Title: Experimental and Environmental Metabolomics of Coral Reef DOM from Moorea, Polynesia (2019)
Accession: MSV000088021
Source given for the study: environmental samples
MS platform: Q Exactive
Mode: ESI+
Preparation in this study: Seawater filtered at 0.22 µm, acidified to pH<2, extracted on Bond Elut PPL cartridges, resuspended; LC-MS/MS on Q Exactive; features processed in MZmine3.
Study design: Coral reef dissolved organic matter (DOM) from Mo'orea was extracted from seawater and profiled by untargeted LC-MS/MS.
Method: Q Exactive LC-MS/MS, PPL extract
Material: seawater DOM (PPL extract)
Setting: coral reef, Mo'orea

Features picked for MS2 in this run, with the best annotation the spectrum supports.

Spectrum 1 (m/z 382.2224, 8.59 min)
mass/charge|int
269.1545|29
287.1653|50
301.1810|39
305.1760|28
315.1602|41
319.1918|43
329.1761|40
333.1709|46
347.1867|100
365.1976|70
C20H32NO6+; most likely C20H28O6 as [M+NH4]+. No structure assigned. (p = 0.99).
Peak assignments: m/z 365.1976 C20H29O6+ (loss of NH3) | m/z 347.1867 C20H27O5+ (loss of H2O + NH3) | m/z 333.1709 C19H25O5+ (loss of CH7NO) | m/z 329.1761 C20H25O4+ (loss of 2 H2O + NH3) | m/z 319.1918 C19H27O4+ (loss of CH5NO2) | m/z 315.1602 C19H23O4+ (loss of CH9NO2) | m/z 305.1760 C18H25O4+ (loss of C2H7NO2) | m/z 301.1810 C19H25O3+ (loss of CH7NO3) | m/z 287.1653 C18H23O3+ (loss of C2H9NO3) | m/z 269.1545 C18H21O2+

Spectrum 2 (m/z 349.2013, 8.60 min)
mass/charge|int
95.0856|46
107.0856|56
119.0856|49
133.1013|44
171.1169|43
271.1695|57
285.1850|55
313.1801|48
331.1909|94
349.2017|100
The ion is C20H29O5+. (p = 1.00).
Peak assignments: m/z 349.2017 C20H29O5+ (precursor) | m/z 331.1909 C20H27O4+ (loss of H2O) | m/z 313.1801 C20H25O3+ (loss of 2 H2O) | m/z 285.1850 C19H25O2+ (loss of CH2O2 + H2O) | m/z 271.1695 C18H23O2+ (loss of C2H6O3) | m/z 171.1169 C13H15+ | m/z 133.1013 C10H13+ | m/z 119.0856 C9H11+ | m/z 107.0856 C8H11+ | m/z 95.0856 C7H11+

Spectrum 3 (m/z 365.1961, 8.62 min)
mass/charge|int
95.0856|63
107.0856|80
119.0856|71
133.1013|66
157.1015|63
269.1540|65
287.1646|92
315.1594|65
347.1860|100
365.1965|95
The ion is C20H29O6+. (p = 1.00) May be an in-source fragment of 1.
Peak assignments: m/z 365.1965 C20H29O6+ (precursor) | m/z 347.1860 C20H27O5+ (loss of H2O) | m/z 315.1594 C19H23O4+ (loss of CH6O2) | m/z 287.1646 C18H23O3+ (loss of C2H6O3) | m/z 269.1540 C18H21O2+ (loss of C2H8O4) | m/z 157.1015 C12H13+ | m/z 133.1013 C10H13+ | m/z 119.0856 C9H11+ | m/z 107.0856 C8H11+ | m/z 95.0856 C7H11+

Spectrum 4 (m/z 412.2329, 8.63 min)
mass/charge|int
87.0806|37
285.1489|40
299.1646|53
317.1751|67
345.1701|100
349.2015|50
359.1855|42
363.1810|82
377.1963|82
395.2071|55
C21H34NO7+; most likely C21H30O7 as [M+NH4]+. No structure assigned. (p = 0.96).
Peak assignments: m/z 395.2071 C21H31O7+ (loss of NH3) | m/z 377.1963 C21H29O6+ (loss of H2O + NH3) | m/z 363.1810 C20H27O6+ (loss of CH7NO) | m/z 359.1855 C21H27O5+ (loss of 2 H2O + NH3) | m/z 349.2015 C20H29O5+ (loss of CH5NO2) | m/z 345.1701 C20H25O5+ (loss of CH9NO2) | m/z 317.1751 C19H25O4+ (loss of C2H9NO3) | m/z 299.1646 C19H23O3+ | m/z 285.1489 C18H21O3+ | m/z 87.0806 C5H11O+

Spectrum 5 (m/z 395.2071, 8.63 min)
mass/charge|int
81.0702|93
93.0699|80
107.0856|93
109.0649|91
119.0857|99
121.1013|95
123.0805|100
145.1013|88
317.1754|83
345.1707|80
Ion formula probably C21H31O7+. (p = 0.53).
Peak assignments: m/z 345.1707 C20H25O5+ (loss of CH6O2) | m/z 317.1754 C19H25O4+ (loss of C2H6O3) | m/z 145.1013 C11H13+ | m/z 123.0805 C8H11O+ | m/z 121.1013 C9H13+ | m/z 119.0857 C9H11+ | m/z 109.0649 C7H9O+ | m/z 107.0856 C8H11+ | m/z 93.0699 C7H9+ | m/z 81.0702 C6H9+

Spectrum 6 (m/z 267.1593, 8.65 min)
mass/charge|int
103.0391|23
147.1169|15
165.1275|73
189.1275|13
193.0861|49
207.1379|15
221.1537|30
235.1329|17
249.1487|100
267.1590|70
The ion is C15H23O4+. (p = 1.00).
Peak assignments: m/z 267.1590 C15H23O4+ (precursor) | m/z 249.1487 C15H21O3+ (loss of H2O) | m/z 235.1329 C14H19O3+ (loss of CH4O) | m/z 221.1537 C14H21O2+ (loss of CH2O2) | m/z 207.1379 C13H19O2+ (loss of C2H4O2) | m/z 193.0861 C11H13O3+ (loss of C4H10O) | m/z 189.1275 C13H17O+ (loss of C2H6O3) | m/z 165.1275 C11H17O+ | m/z 147.1169 C11H15+ | m/z 103.0391 C4H7O3+

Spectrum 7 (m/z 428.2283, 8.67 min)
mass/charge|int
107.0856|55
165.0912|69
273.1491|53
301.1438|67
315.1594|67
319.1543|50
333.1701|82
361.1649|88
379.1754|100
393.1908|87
C21H34NO8+; most likely C21H30O8 as [M+NH4]+. No structure assigned. (p = 0.94).
Peak assignments: m/z 393.1908 C21H29O7+ (loss of H2O + NH3) | m/z 379.1754 C20H27O7+ (loss of CH7NO) | m/z 361.1649 C20H25O6+ (loss of CH9NO2) | m/z 333.1701 C19H25O5+ (loss of C2H9NO3) | m/z 319.1543 C18H23O5+ | m/z 315.1594 C19H23O4+ | m/z 301.1438 C18H21O4+ | m/z 165.0912 C10H13O2+ | m/z 107.0856 C8H11+

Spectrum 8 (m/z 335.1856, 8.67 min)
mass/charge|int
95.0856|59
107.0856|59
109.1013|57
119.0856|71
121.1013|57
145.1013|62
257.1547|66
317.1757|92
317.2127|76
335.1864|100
The ion is C19H27O5+. (p = 1.00).
Peak assignments: m/z 335.1864 C19H27O5+ (precursor) | m/z 317.1757 C19H25O4+ (loss of H2O) | m/z 257.1547 C17H21O2+ (loss of C2H6O3) | m/z 145.1013 C11H13+ | m/z 121.1013 C9H13+ | m/z 119.0856 C9H11+ | m/z 109.1013 C8H13+ | m/z 107.0856 C8H11+ | m/z 95.0856 C7H11+

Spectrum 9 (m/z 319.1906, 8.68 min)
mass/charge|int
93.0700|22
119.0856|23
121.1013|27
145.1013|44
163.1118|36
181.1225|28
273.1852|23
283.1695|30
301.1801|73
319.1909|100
The ion is C19H27O4+. (p = 1.00).
Peak assignments: m/z 319.1909 C19H27O4+ (precursor) | m/z 301.1801 C19H25O3+ (loss of H2O) | m/z 283.1695 C19H23O2+ (loss of 2 H2O) | m/z 273.1852 C18H25O2+ (loss of CH2O2) | m/z 181.1225 C11H17O2+ | m/z 163.1118 C11H15O+ | m/z 145.1013 C11H13+ | m/z 121.1013 C9H13+ | m/z 119.0856 C9H11+ | m/z 93.0700 C7H9+

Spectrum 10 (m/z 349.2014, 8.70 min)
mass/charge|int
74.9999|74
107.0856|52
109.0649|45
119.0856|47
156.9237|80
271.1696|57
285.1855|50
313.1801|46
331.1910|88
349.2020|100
The ion is C20H29O5+. (p = 1.00).
Peak assignments: m/z 349.2020 C20H29O5+ (precursor) | m/z 331.1910 C20H27O4+ (loss of H2O) | m/z 313.1801 C20H25O3+ (loss of 2 H2O) | m/z 285.1855 C19H25O2+ (loss of CH2O2 + H2O) | m/z 271.1696 C18H23O2+ (loss of C2H6O3) | m/z 119.0856 C9H11+ | m/z 109.0649 C7H9O+ | m/z 107.0856 C8H11+
Chance of each structure for C20H28O5 [M+H]+: 0.08 Tricholomalide A, C=C1COC2C3C(=O)CC(C(C)C)C3(C)CC3OC(=O)CC3(C)C12O | 0.05 CC(C)C12C=C3C(O)CC4C5(C)CCC(OC5=O)C4(C)C3(CC1)OO2 | 0.87 not listed

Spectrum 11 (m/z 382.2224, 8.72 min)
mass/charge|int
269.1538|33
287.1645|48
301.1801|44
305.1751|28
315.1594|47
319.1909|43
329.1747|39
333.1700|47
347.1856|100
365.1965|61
C20H32NO6+; most likely C20H28O6 as [M+NH4]+. No structure assigned. (p = 0.98).
Peak assignments: m/z 365.1965 C20H29O6+ (loss of NH3) | m/z 347.1856 C20H27O5+ (loss of H2O + NH3) | m/z 333.1700 C19H25O5+ (loss of CH7NO) | m/z 329.1747 C20H25O4+ (loss of 2 H2O + NH3) | m/z 319.1909 C19H27O4+ (loss of CH5NO2) | m/z 315.1594 C19H23O4+ (loss of CH9NO2) | m/z 305.1751 C18H25O4+ (loss of C2H7NO2) | m/z 301.1801 C19H25O3+ (loss of CH7NO3) | m/z 287.1645 C18H23O3+ (loss of C2H9NO3) | m/z 269.1538 C18H21O2+

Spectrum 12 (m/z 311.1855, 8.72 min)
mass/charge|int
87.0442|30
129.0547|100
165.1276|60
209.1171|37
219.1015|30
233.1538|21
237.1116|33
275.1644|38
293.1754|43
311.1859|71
The ion is C17H27O5+. (p = 1.00).
Peak assignments: m/z 311.1859 C17H27O5+ (precursor) | m/z 293.1754 C17H25O4+ (loss of H2O) | m/z 275.1644 C17H23O3+ (loss of 2 H2O) | m/z 237.1116 C13H17O4+ (loss of C4H10O) | m/z 233.1538 C15H21O2+ (loss of C2H6O3) | m/z 209.1171 C12H17O3+ | m/z 165.1276 C11H17O+ | m/z 129.0547 C6H9O3+ | m/z 87.0442 C4H7O2+

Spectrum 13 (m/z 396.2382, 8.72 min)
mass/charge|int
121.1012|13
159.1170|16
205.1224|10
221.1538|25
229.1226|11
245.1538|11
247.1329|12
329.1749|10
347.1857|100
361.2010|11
C21H34NO6+; most likely C21H30O6 as [M+NH4]+. No structure assigned. (p = 0.99).
Peak assignments: m/z 361.2010 C21H29O5+ (loss of H2O + NH3) | m/z 347.1857 C20H27O5+ (loss of CH7NO) | m/z 329.1749 C20H25O4+ (loss of CH9NO2) | m/z 247.1329 C15H19O3+ | m/z 245.1538 C16H21O2+ | m/z 221.1538 C14H21O2+ | m/z 205.1224 C13H17O2+ | m/z 159.1170 C12H15+ | m/z 121.1012 C9H13+

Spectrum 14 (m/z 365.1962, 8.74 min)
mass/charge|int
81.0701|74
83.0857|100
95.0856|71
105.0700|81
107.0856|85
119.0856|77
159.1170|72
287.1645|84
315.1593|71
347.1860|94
The ion is C20H29O6+. (p = 1.00).
Peak assignments: m/z 347.1860 C20H27O5+ (loss of H2O) | m/z 315.1593 C19H23O4+ (loss of CH6O2) | m/z 287.1645 C18H23O3+ (loss of C2H6O3) | m/z 159.1170 C12H15+ | m/z 119.0856 C9H11+ | m/z 107.0856 C8H11+ | m/z 105.0700 C8H9+ | m/z 95.0856 C7H11+ | m/z 83.0857 C6H11+ | m/z 81.0701 C6H9+

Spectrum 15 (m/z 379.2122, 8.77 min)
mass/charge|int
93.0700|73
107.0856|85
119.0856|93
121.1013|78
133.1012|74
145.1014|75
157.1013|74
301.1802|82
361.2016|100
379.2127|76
The ion is C21H31O6+. (p = 1.00).
Peak assignments: m/z 379.2127 C21H31O6+ (precursor) | m/z 361.2016 C21H29O5+ (loss of H2O) | m/z 301.1802 C19H25O3+ (loss of C2H6O3) | m/z 157.1013 C12H13+ | m/z 145.1014 C11H13+ | m/z 133.1012 C10H13+ | m/z 121.1013 C9H13+ | m/z 119.0856 C9H11+ | m/z 107.0856 C8H11+ | m/z 93.0700 C7H9+

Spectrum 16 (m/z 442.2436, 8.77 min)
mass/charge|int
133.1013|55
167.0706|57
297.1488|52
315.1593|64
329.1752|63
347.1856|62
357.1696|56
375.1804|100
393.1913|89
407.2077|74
C22H36NO8+; most likely C22H32O8 as [M+NH4]+. No structure assigned. (p = 0.97).
Peak assignments: m/z 407.2077 C22H31O7+ (loss of H2O + NH3) | m/z 393.1913 C21H29O7+ (loss of CH7NO) | m/z 375.1804 C21H27O6+ (loss of CH9NO2) | m/z 357.1696 C21H25O5+ (loss of CH11NO3) | m/z 347.1856 C20H27O5+ (loss of C2H9NO3) | m/z 329.1752 C20H25O4+ | m/z 315.1593 C19H23O4+ | m/z 297.1488 C19H21O3+ | m/z 167.0706 C9H11O3+ | m/z 133.1013 C10H13+

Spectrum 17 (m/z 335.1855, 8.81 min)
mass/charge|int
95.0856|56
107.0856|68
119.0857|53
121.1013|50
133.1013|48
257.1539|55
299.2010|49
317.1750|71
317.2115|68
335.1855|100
The ion is C19H27O5+. (p = 0.99).
Peak assignments: m/z 335.1855 C19H27O5+ (precursor) | m/z 317.1750 C19H25O4+ (loss of H2O) | m/z 257.1539 C17H21O2+ (loss of C2H6O3) | m/z 133.1013 C10H13+ | m/z 121.1013 C9H13+ | m/z 119.0857 C9H11+ | m/z 107.0856 C8H11+ | m/z 95.0856 C7H11+

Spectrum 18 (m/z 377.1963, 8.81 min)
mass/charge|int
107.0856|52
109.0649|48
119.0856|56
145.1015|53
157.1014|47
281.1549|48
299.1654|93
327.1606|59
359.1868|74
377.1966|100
The ion is C21H29O6+. Likely class: Prenol lipids. (p = 1.00).
Peak assignments: m/z 377.1966 C21H29O6+ (precursor) | m/z 359.1868 C21H27O5+ (loss of H2O) | m/z 327.1606 C20H23O4+ (loss of CH6O2) | m/z 299.1654 C19H23O3+ (loss of C2H6O3) | m/z 281.1549 C19H21O2+ (loss of C2H8O4) | m/z 157.1014 C12H13+ | m/z 145.1015 C11H13+ | m/z 119.0856 C9H11+ | m/z 109.0649 C7H9O+ | m/z 107.0856 C8H11+

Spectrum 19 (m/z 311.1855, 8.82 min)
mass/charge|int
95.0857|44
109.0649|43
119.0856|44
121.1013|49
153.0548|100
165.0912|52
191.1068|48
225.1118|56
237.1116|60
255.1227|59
The ion is C17H27O5+. (p = 0.99).
Peak assignments: m/z 255.1227 C13H19O5+ (loss of C4H8) | m/z 237.1116 C13H17O4+ (loss of C4H10O) | m/z 225.1118 C12H17O4+ (loss of C5H10O) | m/z 191.1068 C12H15O2+ | m/z 165.0912 C10H13O2+ | m/z 153.0548 C8H9O3+ | m/z 121.1013 C9H13+ | m/z 119.0856 C9H11+ | m/z 109.0649 C7H9O+ | m/z 95.0857 C7H11+

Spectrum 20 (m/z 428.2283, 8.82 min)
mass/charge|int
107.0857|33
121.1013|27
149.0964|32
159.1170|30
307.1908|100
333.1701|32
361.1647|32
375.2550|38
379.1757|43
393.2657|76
C21H34NO8+; most likely C21H30O8 as [M+NH4]+. No structure assigned. (p = 0.96).
Peak assignments: m/z 379.1757 C20H27O7+ (loss of CH7NO) | m/z 361.1647 C20H25O6+ (loss of CH9NO2) | m/z 333.1701 C19H25O5+ (loss of C2H9NO3) | m/z 307.1908 C18H27O4+ | m/z 159.1170 C12H15+ | m/z 149.0964 C10H13O+ | m/z 121.1013 C9H13+ | m/z 107.0857 C8H11+

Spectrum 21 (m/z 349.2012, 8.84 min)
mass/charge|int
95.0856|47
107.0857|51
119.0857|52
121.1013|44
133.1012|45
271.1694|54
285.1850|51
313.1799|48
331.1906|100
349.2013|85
The ion is C20H29O5+. (p = 1.00).
Peak assignments: m/z 349.2013 C20H29O5+ (precursor) | m/z 331.1906 C20H27O4+ (loss of H2O) | m/z 313.1799 C20H25O3+ (loss of 2 H2O) | m/z 285.1850 C19H25O2+ (loss of CH2O2 + H2O) | m/z 271.1694 C18H23O2+ (loss of C2H6O3) | m/z 133.1012 C10H13+ | m/z 121.1013 C9H13+ | m/z 119.0857 C9H11+ | m/z 107.0857 C8H11+ | m/z 95.0856 C7H11+

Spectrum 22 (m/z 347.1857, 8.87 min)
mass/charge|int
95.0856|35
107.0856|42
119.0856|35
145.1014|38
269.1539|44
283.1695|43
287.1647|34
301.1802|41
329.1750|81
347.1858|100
The ion is C20H27O5+. (p = 1.00).
Peak assignments: m/z 347.1858 C20H27O5+ (precursor) | m/z 329.1750 C20H25O4+ (loss of H2O) | m/z 301.1802 C19H25O3+ (loss of CH2O2) | m/z 287.1647 C18H23O3+ (loss of C2H4O2) | m/z 283.1695 C19H23O2+ (loss of CH2O2 + H2O) | m/z 269.1539 C18H21O2+ (loss of C2H6O3) | m/z 145.1014 C11H13+ | m/z 119.0856 C9H11+ | m/z 107.0856 C8H11+ | m/z 95.0856 C7H11+

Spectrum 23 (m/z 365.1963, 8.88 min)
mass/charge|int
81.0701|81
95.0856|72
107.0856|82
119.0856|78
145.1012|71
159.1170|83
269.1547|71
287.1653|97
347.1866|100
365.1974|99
The ion is C20H29O6+. (p = 1.00).
Peak assignments: m/z 365.1974 C20H29O6+ (precursor) | m/z 347.1866 C20H27O5+ (loss of H2O) | m/z 287.1653 C18H23O3+ (loss of C2H6O3) | m/z 269.1547 C18H21O2+ (loss of C2H8O4) | m/z 159.1170 C12H15+ | m/z 145.1012 C11H13+ | m/z 119.0856 C9H11+ | m/z 107.0856 C8H11+ | m/z 95.0856 C7H11+ | m/z 81.0701 C6H9+

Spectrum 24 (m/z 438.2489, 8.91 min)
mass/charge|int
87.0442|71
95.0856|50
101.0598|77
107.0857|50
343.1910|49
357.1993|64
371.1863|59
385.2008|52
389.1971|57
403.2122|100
C23H36NO7+; most likely C23H32O7 as [M+NH4]+. No structure assigned. (p = 0.96).
Peak assignments: m/z 403.2122 C23H31O6+ (loss of H2O + NH3) | m/z 389.1971 C22H29O6+ (loss of CH7NO) | m/z 385.2008 C23H29O5+ (loss of 2 H2O + NH3) | m/z 371.1863 C22H27O5+ (loss of CH9NO2) | m/z 343.1910 C21H27O4+ (loss of C2H9NO3) | m/z 107.0857 C8H11+ | m/z 101.0598 C5H9O2+ | m/z 95.0856 C7H11+ | m/z 87.0442 C4H7O2+

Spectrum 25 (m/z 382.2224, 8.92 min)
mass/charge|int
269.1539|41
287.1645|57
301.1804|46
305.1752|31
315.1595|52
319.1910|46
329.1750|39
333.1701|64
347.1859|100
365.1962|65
C20H32NO6+; most likely C20H28O6 as [M+NH4]+. No structure assigned. (p = 0.98).
Peak assignments: m/z 365.1962 C20H29O6+ (loss of NH3) | m/z 347.1859 C20H27O5+ (loss of H2O + NH3) | m/z 333.1701 C19H25O5+ (loss of CH7NO) | m/z 329.1750 C20H25O4+ (loss of 2 H2O + NH3) | m/z 319.1910 C19H27O4+ (loss of CH5NO2) | m/z 315.1595 C19H23O4+ (loss of CH9NO2) | m/z 305.1752 C18H25O4+ (loss of C2H7NO2) | m/z 301.1804 C19H25O3+ (loss of CH7NO3) | m/z 287.1645 C18H23O3+ (loss of C2H9NO3) | m/z 269.1539 C18H21O2+

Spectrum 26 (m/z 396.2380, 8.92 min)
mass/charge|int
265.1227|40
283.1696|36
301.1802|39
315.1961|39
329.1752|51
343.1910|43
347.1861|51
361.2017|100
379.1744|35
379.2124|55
C21H34NO6+; most likely C21H30O6 as [M+NH4]+. No structure assigned. (p = 0.95).
Peak assignments: m/z 379.2124 C21H31O6+ (loss of NH3) | m/z 361.2017 C21H29O5+ (loss of H2O + NH3) | m/z 347.1861 C20H27O5+ (loss of CH7NO) | m/z 343.1910 C21H27O4+ (loss of 2 H2O + NH3) | m/z 329.1752 C20H25O4+ (loss of CH9NO2) | m/z 315.1961 C20H27O3+ (loss of CH7NO3) | m/z 301.1802 C19H25O3+ (loss of C2H9NO3) | m/z 283.1696 C19H23O2+ | m/z 265.1227 C18H17O2+

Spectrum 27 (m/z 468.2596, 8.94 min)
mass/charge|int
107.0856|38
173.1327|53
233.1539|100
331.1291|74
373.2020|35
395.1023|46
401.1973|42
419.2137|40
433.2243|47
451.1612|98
C24H38NO8+; most likely C24H34O8 as [M+NH4]+. No structure assigned. (p = 0.94).
Peak assignments: m/z 401.1973 C23H29O6+ (loss of CH9NO2) | m/z 373.2020 C22H29O5+ (loss of C2H9NO3) | m/z 233.1539 C15H21O2+ | m/z 173.1327 C13H17+ | m/z 107.0856 C8H11+

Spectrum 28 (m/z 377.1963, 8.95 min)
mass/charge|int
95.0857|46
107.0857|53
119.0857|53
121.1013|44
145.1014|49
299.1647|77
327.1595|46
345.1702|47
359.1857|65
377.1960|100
The ion is C21H29O6+. Likely class: Prenol lipids. (p = 1.00).
Peak assignments: m/z 377.1960 C21H29O6+ (precursor) | m/z 359.1857 C21H27O5+ (loss of H2O) | m/z 345.1702 C20H25O5+ (loss of CH4O) | m/z 327.1595 C20H23O4+ (loss of CH6O2) | m/z 299.1647 C19H23O3+ (loss of C2H6O3) | m/z 145.1014 C11H13+ | m/z 121.1013 C9H13+ | m/z 119.0857 C9H11+ | m/z 107.0857 C8H11+ | m/z 95.0857 C7H11+

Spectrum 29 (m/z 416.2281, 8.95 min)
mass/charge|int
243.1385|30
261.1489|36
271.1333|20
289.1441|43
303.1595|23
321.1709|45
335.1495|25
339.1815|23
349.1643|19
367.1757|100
C20H34NO8+; most likely C20H30O8 as [M+NH4]+. No structure assigned. (p = 0.99).
Peak assignments: m/z 367.1757 C19H27O7+ (loss of CH7NO) | m/z 349.1643 C19H25O6+ (loss of CH9NO2) | m/z 339.1815 C18H27O6+ (loss of C2H7NO2) | m/z 335.1495 C18H23O6+ (loss of C2H11NO2) | m/z 321.1709 C18H25O5+ (loss of C2H9NO3) | m/z 303.1595 C18H23O4+ | m/z 289.1441 C17H21O4+ | m/z 271.1333 C17H19O3+

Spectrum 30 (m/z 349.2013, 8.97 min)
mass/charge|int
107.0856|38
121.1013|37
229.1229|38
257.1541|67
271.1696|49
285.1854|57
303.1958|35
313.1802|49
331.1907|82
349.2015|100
The ion is C20H29O5+. (p = 1.00).
Peak assignments: m/z 349.2015 C20H29O5+ (precursor) | m/z 331.1907 C20H27O4+ (loss of H2O) | m/z 313.1802 C20H25O3+ (loss of 2 H2O) | m/z 303.1958 C19H27O3+ (loss of CH2O2) | m/z 285.1854 C19H25O2+ (loss of CH2O2 + H2O) | m/z 271.1696 C18H23O2+ (loss of C2H6O3) | m/z 257.1541 C17H21O2+ (loss of C3H8O3) | m/z 229.1229 C15H17O2+ | m/z 121.1013 C9H13+ | m/z 107.0856 C8H11+
